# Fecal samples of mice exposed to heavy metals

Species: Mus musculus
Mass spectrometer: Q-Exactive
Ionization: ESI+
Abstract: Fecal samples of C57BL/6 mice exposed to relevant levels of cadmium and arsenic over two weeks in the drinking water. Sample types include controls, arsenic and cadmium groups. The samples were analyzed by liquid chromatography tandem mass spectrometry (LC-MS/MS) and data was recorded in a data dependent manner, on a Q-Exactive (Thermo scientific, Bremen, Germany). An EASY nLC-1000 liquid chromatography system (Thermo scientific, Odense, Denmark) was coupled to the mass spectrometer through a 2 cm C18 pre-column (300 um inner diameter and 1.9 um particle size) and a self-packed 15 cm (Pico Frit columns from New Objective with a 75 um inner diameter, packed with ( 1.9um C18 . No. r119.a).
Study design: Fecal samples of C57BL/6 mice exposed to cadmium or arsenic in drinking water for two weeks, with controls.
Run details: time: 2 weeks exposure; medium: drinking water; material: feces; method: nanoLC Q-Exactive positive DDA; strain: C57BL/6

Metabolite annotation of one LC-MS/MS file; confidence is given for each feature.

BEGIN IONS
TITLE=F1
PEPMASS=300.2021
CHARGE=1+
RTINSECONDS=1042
89.0604 100 C4H9O2+ (piece *CCOCCO)
133.0863 50 C6H13O3+ (piece *CCOCCOCCO)
95.0862 19 C7H11+
283.2639 18
177.1124 13
81.0705 12 C6H9+
109.1017 10 C8H13+
57.0708 10 C4H9+
83.0864 10 C6H11+
283.1762 9 C12H27O7+ loss of NH3
67.0549 5 C5H7+
97.1016 5 C7H13+
END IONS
Hexaethylene glycol, OCCOCCOCCOCCOCCOCCO; C12H26O7, [M+NH4]+. No standard was run. Likely class: Organooxygen compounds. (p = 0.90).
Chance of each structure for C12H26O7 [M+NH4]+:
  Hexaethylene glycol, OCCOCCOCCOCCOCCOCCO: 90%
  not listed: 10%

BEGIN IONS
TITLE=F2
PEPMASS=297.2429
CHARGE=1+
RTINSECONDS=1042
95.0499 100 C6H7O+
95.0861 87 C7H11+
81.0343 78 C5H5O+
81.0707 56 C6H9+
109.1019 44 C8H13+
279.2332 35 C18H31O2+ loss of H2O
71.0864 34 C5H11+
57.0709 31 C4H9+
69.0708 29 C5H9+
221.1904 29 C15H25O+ loss of C3H8O2
139.0759 29 C8H11O2+
67.0550 26 C5H7+
123.1172 23 C9H15+
83.0865 23 C6H11+
END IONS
Composition C18H33O3+; not identified further. (p = 1.00)

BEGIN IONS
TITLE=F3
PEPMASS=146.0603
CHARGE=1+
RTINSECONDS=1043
118.0655 100 C8H8N+ loss of CO
146.0603 74 C9H8NO+ precursor
123.9646 22
64.9281 4
91.0546 4 C7H7+ loss of C2HNO
END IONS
Composition C9H8NO+; not identified further. (p = 1.00)

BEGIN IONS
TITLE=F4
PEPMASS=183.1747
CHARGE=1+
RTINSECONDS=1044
95.0862 100 C7H11+ loss of C5H12O
109.1017 38 C8H13+ loss of C4H10O
81.0706 32 C6H9+
67.0551 31 C5H7+
83.0862 24 C6H11+
123.0808 19
105.0339 16
55.0551 11 C4H7+
69.0708 10 C5H9+
71.0499 9 C4H7O+
97.1018 8 C7H13+ loss of C5H10O
57.0707 7 C4H9+
137.0962 7
113.9640 7
END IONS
Likely formula C12H22O ([M+H]+, ion C12H23O+). (p = 0.94)

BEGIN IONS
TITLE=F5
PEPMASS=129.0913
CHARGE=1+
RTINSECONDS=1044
83.0863 100 C6H11+ loss of CH2O2
69.0707 89 C5H9+ loss of C2H4O2
55.0552 68 C4H7+ loss of C3H6O2
111.0808 38 C7H11O+ loss of H2O
71.0500 34 C4H7O+ loss of C3H6O
111.0448 32
129.0915 22 C7H13O2+ precursor
83.0499 20 C5H7O+ loss of C2H6O
59.0500 7 C3H7O+ loss of C4H6O
73.0657 7 C4H9O+ loss of C3H4O
101.0605 6 C5H9O2+ loss of C2H4
85.0290 6 C4H5O2+ loss of C3H8
55.0189 4 C3H3O+ loss of C4H10O
END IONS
Likely formula C7H12O2 ([M+H]+, ion C7H13O2+). (p = 0.89)

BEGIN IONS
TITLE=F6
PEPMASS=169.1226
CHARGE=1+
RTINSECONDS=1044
109.0654 100 C7H9O+ loss of C3H8O
81.0706 56 C6H9+ loss of C4H8O2
107.0863 54 C8H11+ loss of C2H6O2
123.0807 43 C8H11O+ loss of C2H6O
111.0445 31 C6H7O2+ loss of C4H10
123.1173 27 C9H15+ loss of CH2O2
95.0863 27 C7H11+ loss of C3H6O2
151.1123 25 C10H15O+ loss of H2O
109.1017 22 C8H13+ loss of C2H4O2
93.0704 19 C7H9+ loss of C3H8O2
127.0757 14 C7H11O2+ loss of C3H6
67.0551 8 C5H7+
141.0549 7
169.1224 7 C10H17O2+ precursor
END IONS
Composition C10H17O2+; not identified further. (p = 1.00)

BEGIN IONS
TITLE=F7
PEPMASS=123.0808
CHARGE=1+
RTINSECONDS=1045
123.0809 100 C8H11O+ precursor
81.0707 41 C6H9+ loss of C2H2O
79.0551 33 C6H7+ loss of C2H4O
67.0552 21 C5H7+ loss of C3H4O
95.0500 20 C6H7O+ loss of C2H4
95.0862 14 C7H11+ loss of CO
79.0186 9 C5H3O+ loss of C3H8
105.0343 6
88.0238 4
55.0554 3 C4H7+ loss of C4H4O
53.0393 2 C4H5+ loss of C4H6O
END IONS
Likely formula C8H10O ([M+H]+, ion C8H11O+). (p = 0.99).
Chance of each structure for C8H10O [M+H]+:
  4-Ethylphenol, CCc1ccc(O)cc1: 14%
  1-Phenylethanol, CC(O)c1ccccc1: 7%
  2-Ethylphenol, CCc1ccccc1O: 4%
  2-Methylbenzyl alcohol, Cc1ccccc1CO: 3%
  not listed: 72%

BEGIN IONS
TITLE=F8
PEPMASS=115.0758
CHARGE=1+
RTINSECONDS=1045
69.0707 100 C5H9+ loss of CH2O2
97.0654 35 C6H9O+ loss of H2O
115.0758 18 C6H11O2+ precursor
73.0655 16 C4H9O+ loss of C2H2O
55.0552 14 C4H7+ loss of C2H4O2
93.0374 8
75.0269 8
57.0344 7 C3H5O+ loss of C3H6O
59.0501 6 C3H7O+ loss of C3H4O
87.0448 5 C4H7O2+ loss of C2H4
70.0659 5
END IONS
Composition C6H11O2+; not identified further. Likely class: Lactones. May be an in-source fragment. (p = 1.00)

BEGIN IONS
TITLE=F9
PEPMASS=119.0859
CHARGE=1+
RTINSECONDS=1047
91.0549 100 C7H7+ loss of C2H4
119.0859 39 C9H11+ precursor
60.0452 16
END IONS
Composition C9H11+; not identified further. (p = 1.00)

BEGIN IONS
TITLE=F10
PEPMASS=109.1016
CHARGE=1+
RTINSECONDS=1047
67.0551 100 C5H7+ loss of C3H6
109.1017 52 C8H13+ precursor
81.0342 51
81.0708 40 C6H9+ loss of C2H4
79.0550 11 C6H7+ loss of C2H6
87.0050 6
107.0862 4
END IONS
Composition C8H13+; not identified further. May be an in-source fragment. (p = 1.00)

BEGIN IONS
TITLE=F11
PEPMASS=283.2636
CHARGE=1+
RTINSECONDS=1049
95.0862 100 C7H11+
283.2642 86 C18H35O2+ precursor
81.0706 74 C6H9+
89.0604 73
109.1018 59 C8H13+
69.0708 59 C5H9+
83.0862 56 C6H11+
57.0709 47 C4H9+
97.1017 43 C7H13+
71.0865 41 C5H11+
135.1174 41 C10H15+
67.0552 35 C5H7+
97.0654 34 C6H9O+
121.1016 31 C9H13+
END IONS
Likely formula C18H34O2 ([M+H]+, ion C18H35O2+). (p = 0.82)

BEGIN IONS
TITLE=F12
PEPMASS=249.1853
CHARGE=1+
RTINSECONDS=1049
249.1852 100 C16H25O2+ precursor
193.1228 71 C12H17O2+ loss of C4H8
189.1644 35 C14H21+ loss of C2H4O2
133.1020 17 C10H13+
81.0710 17 C6H9+
57.0709 17 C4H9+
161.0963 15 C11H13O+ loss of C5H12O
95.0862 10 C7H11+
137.0605 10 C8H9O2+
119.0862 8 C9H11+
109.1020 7 C8H13+
93.0706 7 C7H9+
59.0501 6 C3H7O+
147.1174 5 C11H15+
END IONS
Composition C16H25O2+; not identified further. (p = 1.00)

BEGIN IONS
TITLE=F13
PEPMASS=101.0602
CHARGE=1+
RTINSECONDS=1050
55.0552 100 C4H7+ loss of CH2O2
83.0499 78 C5H7O+ loss of H2O
59.0501 32 C3H7O+ loss of C2H2O
101.0603 30 C5H9O2+ precursor
59.0613 10
60.0453 7
END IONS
Composition C5H9O2+; not identified further. May be an in-source fragment. (p = 1.00)

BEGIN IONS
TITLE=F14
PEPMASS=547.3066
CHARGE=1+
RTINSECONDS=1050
476.2490 100 C26H38NO5S+ loss of H9NO3
126.0224 89 C2H8NO3S+
494.2581 68 C26H40NO6S+ loss of 2 H2O + NH3
333.2220 45
156.0328 42 C3H10NO4S+
351.2331 41
305.2267 39
323.2376 32
512.2664 30
458.2343 26 C23H38O7S+•
394.1688 15
369.2440 12
98.9848 12
223.1490 10
END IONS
Likely formula C26H43NO8S ([M+NH4]+, ion C26H47N2O8S+). Likely class: Steroids and steroid derivatives. (p = 0.97).
Chance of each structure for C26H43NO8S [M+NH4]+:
  CC(C=CC(=O)NCCS(=O)(=O)O)C1CCC2C3C(O)C(O)C4CC(O)CCC4(C)C3CC(O)C12C: 12%
  not listed: 88%

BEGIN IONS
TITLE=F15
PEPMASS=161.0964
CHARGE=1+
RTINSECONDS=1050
161.0967 100 C11H13O+ precursor
133.0650 35 C9H9O+ loss of C2H4
133.1017 11 C10H13+ loss of CO
115.0759 9
101.0603 8
91.0547 8 C7H7+ loss of C4H6O
116.0602 7
125.0599 7
50.9242 6
END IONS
Composition C11H13O+; not identified further. (p = 0.97).
Chance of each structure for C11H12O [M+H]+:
  1-ethoxy-4-prop-2-ynylbenzene, C#CCc1ccc(OCC)cc1: 14%
  1-ethoxy-4-prop-1-ynylbenzene, CC#Cc1ccc(OCC)cc1: 6%
  2-[3-[(E)-prop-1-enyl]phenyl]acetaldehyde, CC=Cc1cccc(CC=O)c1: 3%
  not listed: 77%

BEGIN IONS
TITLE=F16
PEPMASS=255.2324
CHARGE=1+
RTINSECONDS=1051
83.0863 100 C6H11+
81.0706 92 C6H9+
95.0862 84 C7H11+
121.1016 79 C9H13+
69.0707 77 C5H9+
97.1018 75 C7H13+
57.0709 71 C4H9+
135.1172 69 C10H15+
71.0864 64 C5H11+
109.1018 57 C8H13+
67.0551 47 C5H7+
149.1329 46
107.0861 45 C8H11+
93.0706 42 C7H9+
END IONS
Composition C16H31O2+; not identified further. (p = 1.00)

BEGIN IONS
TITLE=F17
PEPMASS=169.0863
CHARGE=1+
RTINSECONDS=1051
109.0653 100 C7H9O+ loss of C2H4O2
107.0861 68 C8H11+ loss of CH2O3
123.0810 56 C8H11O+ loss of CH2O2
81.0705 50 C6H9+ loss of C3H4O3
95.0862 34 C7H11+ loss of C2H2O3
109.1018 33
111.0449 32 C6H7O2+ loss of C3H6O
169.0874 29 C9H13O3+ precursor
93.0705 23 C7H9+ loss of C2H4O3
123.1173 23
151.1119 23
133.1017 20
67.0551 16 C5H7+
127.0758 9 C7H11O2+ loss of C2H2O
END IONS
Likely formula C9H12O3 ([M+H]+, ion C9H13O3+). (p = 0.77)

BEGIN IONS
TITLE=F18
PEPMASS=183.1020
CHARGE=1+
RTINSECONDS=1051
95.0862 100 C7H11+ loss of C3H4O3
109.1017 60 C8H13+ loss of C2H2O3
123.0811 39 C8H11O+ loss of C2H4O2
83.0863 32 C6H11+
81.0705 31 C6H9+
67.0552 30 C5H7+
105.0340 27 C7H5O+ loss of C3H10O2
123.1172 20
165.0911 19 C10H13O2+ loss of H2O
113.9641 17
57.0707 9 C4H9+
55.0551 8 C4H7+
137.0963 8 C9H13O+ loss of CH2O2
97.1019 8 C7H13+ loss of C3H2O3
END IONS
Composition C10H15O3+; not identified further. (p = 1.00)

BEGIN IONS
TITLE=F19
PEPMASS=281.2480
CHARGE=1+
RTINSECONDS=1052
95.0863 100 C7H11+
109.1017 75 C8H13+
81.0706 61 C6H9+
57.0709 59 C4H9+
83.0864 56 C6H11+
85.0291 45 C4H5O2+
239.2375 45 C16H31O+ loss of C2H2O
71.0863 45 C5H11+
69.0707 39 C5H9+
85.1020 36 C6H13+
97.1020 36 C7H13+
121.1016 34 C9H13+
281.2490 34 C18H33O2+ precursor
99.0447 33 C5H7O2+
END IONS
Composition C18H33O2+; not identified further. (p = 1.00)

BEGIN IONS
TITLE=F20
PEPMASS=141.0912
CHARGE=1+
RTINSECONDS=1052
95.0862 100 C7H11+ loss of CH2O2
81.0708 49 C6H9+ loss of C2H4O2
67.0551 42 C5H7+ loss of C3H6O2
99.0808 38 C6H11O+ loss of C2H2O
123.0808 37 C8H11O+ loss of H2O
141.0912 36 C8H13O2+ precursor
85.0289 15 C4H5O2+ loss of C4H8
57.0706 13 C4H9+ loss of C4H4O2
97.0657 11 C6H9O+ loss of C2H4O
95.0497 9 C6H7O+ loss of C2H6O
71.0498 9 C4H7O+ loss of C4H6O
83.0500 8 C5H7O+ loss of C3H6O
123.1172 7
END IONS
Likely formula C8H12O2 ([M+H]+, ion C8H13O2+). (p = 0.79)

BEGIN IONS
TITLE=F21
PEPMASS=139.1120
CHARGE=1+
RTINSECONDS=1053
93.0708 100 C7H9+ loss of C2H6O
95.0497 87 C6H7O+ loss of C3H8
139.1121 82 C9H15O+ precursor
121.1019 73 C9H13+ loss of H2O
98.9849 69
121.0287 61
81.0340 52 C5H5O+ loss of C4H10
97.0653 50 C6H9O+ loss of C3H6
83.0500 45 C5H7O+ loss of C4H8
95.0862 41 C7H11+ loss of C2H4O
121.0651 38
69.0711 28 C5H9+ loss of C4H6O
83.0864 18 C6H11+ loss of C3H4O
111.0809 16 C7H11O+ loss of C2H4
END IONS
Composition C9H15O+; not identified further. (p = 1.00)

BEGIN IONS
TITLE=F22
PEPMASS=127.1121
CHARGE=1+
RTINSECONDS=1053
81.0705 100 C6H9+ loss of C2H6O
109.1017 54 C8H13+ loss of H2O
109.0654 51
85.0655 44 C5H9O+ loss of C3H6
67.0550 35 C5H7+ loss of C3H8O
71.0498 28 C4H7O+ loss of C4H8
57.0708 24 C4H9+ loss of C4H6O
57.0344 24 C3H5O+ loss of C5H10
83.0498 14 C5H7O+ loss of C3H8
69.0705 11 C5H9+ loss of C3H6O
81.0344 10
83.0865 8 C6H11+ loss of C2H4O
109.0294 6
60.0810 5
END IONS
Likely formula C8H14O ([M+H]+, ion C8H15O+). (p = 0.95)

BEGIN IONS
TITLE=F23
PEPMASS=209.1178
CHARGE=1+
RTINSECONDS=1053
149.0969 100 C10H13O+ loss of C2H4O2
209.1174 98 C12H17O3+ precursor
191.1066 97 C12H15O2+ loss of H2O
131.0860 91 C10H11+ loss of C2H6O3
107.0858 50 C8H11+
109.1015 47 C8H13+
121.1015 45 C9H13+ loss of C3H4O3
163.1118 43 C11H15O+ loss of CH2O2
97.0653 40 C6H9O+
121.0653 35 C8H9O+ loss of C4H8O2
93.0706 32 C7H9+
123.1169 31 C9H15+ loss of C3H2O3
163.1498 30
133.1013 27 C10H13+ loss of C2H4O3
END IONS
Composition C12H17O3+; not identified further. (p = 0.99)

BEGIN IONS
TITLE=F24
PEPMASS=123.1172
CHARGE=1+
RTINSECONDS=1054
81.0706 100 C6H9+ loss of C3H6
79.0551 80 C6H7+ loss of C3H8
95.0499 61
123.1173 37 C9H15+ precursor
95.0862 30 C7H11+ loss of C2H4
67.0551 28 C5H7+ loss of C4H8
79.0186 11
113.0901 7
61.0697 6
END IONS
Composition C9H15+; not identified further. (p = 1.00)

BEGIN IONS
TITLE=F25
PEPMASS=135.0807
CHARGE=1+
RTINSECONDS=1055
107.0497 100 C7H7O+ loss of C2H4
73.0658 81
135.0812 39 C9H11O+ precursor
107.0861 34 C8H11+ loss of CO
79.0551 29 C6H7+ loss of C3H4O
95.0498 24 C6H7O+ loss of C3H4
89.0605 13
93.0704 11 C7H9+ loss of C2H2O
73.0291 9
59.0501 9 C3H7O+ loss of C6H4
77.0392 7 C6H5+ loss of C3H6O
105.0453 7
END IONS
Composition C9H11O+; not identified further. (p = 1.00)

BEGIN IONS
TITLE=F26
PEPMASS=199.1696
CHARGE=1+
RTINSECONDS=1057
69.0708 100 C5H9+
83.0862 87 C6H11+
163.1486 73 C12H19+ loss of 2 H2O
97.1019 58 C7H13+
107.0861 48 C8H11+ loss of C4H12O2
81.0708 47 C6H9+
121.1017 43 C9H13+ loss of C3H10O2
55.0552 37 C4H7+
95.0862 32 C7H11+
111.1171 30 C8H15+ loss of C4H8O2
97.0656 29 C6H9O+
57.0707 27 C4H9+
123.0806 27
93.0703 25 C7H9+
END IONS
Likely formula C12H22O2 ([M+H]+, ion C12H23O2+). (p = 0.95).
Chance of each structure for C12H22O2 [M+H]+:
  5-Dodecanolide, CCCCCCCC1CCCC(=O)O1: 6%
  oct-7-enyl 2-methylpropanoate, C=CCCCCCCOC(=O)C(C)C: 4%
  not listed: 90%

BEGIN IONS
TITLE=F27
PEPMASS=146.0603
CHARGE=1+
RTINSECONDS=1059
118.0656 100 C8H8N+ loss of CO
146.0603 76 C9H8NO+ precursor
123.9648 36
END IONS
Composition C9H8NO+; not identified further. (p = 1.00)

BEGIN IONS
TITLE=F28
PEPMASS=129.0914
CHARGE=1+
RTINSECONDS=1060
83.0863 100 C6H11+ loss of CH2O2
69.0708 89 C5H9+ loss of C2H4O2
55.0552 62 C4H7+ loss of C3H6O2
71.0500 36 C4H7O+ loss of C3H6O
111.0449 35
111.0808 31 C7H11O+ loss of H2O
129.0912 22 C7H13O2+ precursor
83.0499 19 C5H7O+ loss of C2H6O
59.0501 9 C3H7O+ loss of C4H6O
93.0705 7 C7H9+ loss of 2 H2O
101.0605 6 C5H9O2+ loss of C2H4
55.0188 5 C3H3O+ loss of C4H10O
84.0448 5
END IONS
Likely formula C7H12O2 ([M+H]+, ion C7H13O2+). (p = 0.89)

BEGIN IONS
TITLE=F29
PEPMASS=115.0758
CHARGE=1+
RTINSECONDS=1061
69.0708 100 C5H9+ loss of CH2O2
97.0655 41 C6H9O+ loss of H2O
115.0759 24 C6H11O2+ precursor
73.0656 17 C4H9O+ loss of C2H2O
55.0552 14 C4H7+ loss of C2H4O2
75.0268 13
93.0375 10
59.0502 9 C3H7O+ loss of C3H4O
70.0662 4
END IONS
Likely formula C6H10O2 ([M+H]+, ion C6H11O2+). (p = 0.98).
Chance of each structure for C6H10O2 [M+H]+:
  hex-4-enoic acid, CC=CCCC(=O)O: 7%
  4-methyl-4-pentenoic acid, C=C(C)CCC(=O)O: 5%
  Hexane-2,5-dione, CC(=O)CCC(C)=O: 5%
  not listed: 83%

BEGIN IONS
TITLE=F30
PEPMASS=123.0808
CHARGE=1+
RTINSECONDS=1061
123.0809 100 C8H11O+ precursor
81.0707 48 C6H9+ loss of C2H2O
79.0549 27 C6H7+ loss of C2H4O
95.0498 23 C6H7O+ loss of C2H4
67.0550 18 C5H7+ loss of C3H4O
95.0861 15 C7H11+ loss of CO
79.0186 7 C5H3O+ loss of C3H8
80.9708 3
END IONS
Likely formula C8H10O ([M+H]+, ion C8H11O+). (p = 0.99).
Chance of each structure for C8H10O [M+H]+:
  4-Ethylphenol, CCc1ccc(O)cc1: 14%
  1-Phenylethanol, CC(O)c1ccccc1: 7%
  2-Ethylphenol, CCc1ccccc1O: 4%
  2-Methylbenzyl alcohol, Cc1ccccc1CO: 3%
  not listed: 72%

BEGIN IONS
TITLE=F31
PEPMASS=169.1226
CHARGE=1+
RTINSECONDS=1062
109.0652 100 C7H9O+ loss of C3H8O
107.0860 63 C8H11+ loss of C2H6O2
81.0706 45 C6H9+ loss of C4H8O2
123.0808 40 C8H11O+ loss of C2H6O
95.0861 35 C7H11+ loss of C3H6O2
111.0447 31 C6H7O2+ loss of C4H10
151.1121 28 C10H15O+ loss of H2O
123.1172 27 C9H15+ loss of CH2O2
93.0704 21 C7H9+ loss of C3H8O2
109.1015 19 C8H13+ loss of C2H4O2
141.0542 17
133.1017 17 C10H13+ loss of 2 H2O
169.1226 9 C10H17O2+ precursor
67.0552 8 C5H7+
END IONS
Composition C10H17O2+; not identified further. (p = 1.00)

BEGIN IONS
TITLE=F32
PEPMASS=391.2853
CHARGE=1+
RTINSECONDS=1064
355.2638 100 C24H35O2+ loss of 2 H2O
149.0237 41 C8H5O3+
273.1859 20 C18H25O2+
337.2534 20 C24H33O+ loss of 3 H2O
291.1958 16 C18H27O3+
225.0619 15
159.1172 14 C12H15+
301.0605 13
373.2735 12 C24H37O3+ loss of H2O
223.0646 10
227.0411 10
319.2442 9 C24H31+ loss of H8O4
309.2591 8 C23H33+ loss of CH6O4
213.1646 8 C16H21+
END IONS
Composition C24H39O4+; not identified further. Likely class: Steroids and steroid derivatives. (p = 1.00)

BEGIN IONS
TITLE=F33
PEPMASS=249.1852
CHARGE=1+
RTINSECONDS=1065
189.1643 100 C14H21+ loss of C2H4O2
133.1016 41 C10H13+
119.0860 37 C9H11+
105.0704 14 C8H9+
91.0549 14 C7H7+
179.1073 13 C11H15O2+ loss of C5H10
249.1852 12 C16H25O2+ precursor
147.1173 11 C11H15+
203.1798 8 C15H23+ loss of CH2O2
187.1488 7 C14H19+ loss of C2H6O2
161.0967 7 C11H13O+ loss of C5H12O
95.0863 6 C7H11+
79.0550 6 C6H7+
71.0864 5 C5H11+
END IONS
Composition C16H25O2+; not identified further. (p = 1.00)
